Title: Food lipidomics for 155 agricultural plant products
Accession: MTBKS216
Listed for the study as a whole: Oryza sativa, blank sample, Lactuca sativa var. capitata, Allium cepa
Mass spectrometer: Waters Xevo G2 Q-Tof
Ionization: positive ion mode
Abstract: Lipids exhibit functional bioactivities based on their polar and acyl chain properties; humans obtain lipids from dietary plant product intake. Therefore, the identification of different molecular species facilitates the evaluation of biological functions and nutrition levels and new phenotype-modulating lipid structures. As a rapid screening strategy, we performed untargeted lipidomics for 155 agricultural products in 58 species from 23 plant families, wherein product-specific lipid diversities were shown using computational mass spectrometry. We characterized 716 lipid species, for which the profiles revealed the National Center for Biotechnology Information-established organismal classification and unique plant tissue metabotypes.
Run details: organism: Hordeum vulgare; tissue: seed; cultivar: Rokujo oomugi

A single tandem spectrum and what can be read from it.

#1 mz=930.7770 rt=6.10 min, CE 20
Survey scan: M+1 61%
113.1000(6%)
261.2229(5%) = C18H29O+
279.2318(34%) = C18H31O2+
337.2762(13%)
353.2726(11%)
599.5049(73%) = C39H67O4+
600.5112(36%)
601.5131(7%)
615.5002(100%) = C39H67O5+
616.5024(48%)
617.5069(12%)
633.5106(16%) = C39H69O6+
634.5100(9%)
635.5120(6%)
877.7123(8%)
895.7421(29%) = C57H99O7+ (loss of H2O + NH3)
896.7240(10%)
896.7550(15%)

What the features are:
1 (930.7770): Likely formula C57H100O8 ([M+NH4]+, ion C57H104NO8+).
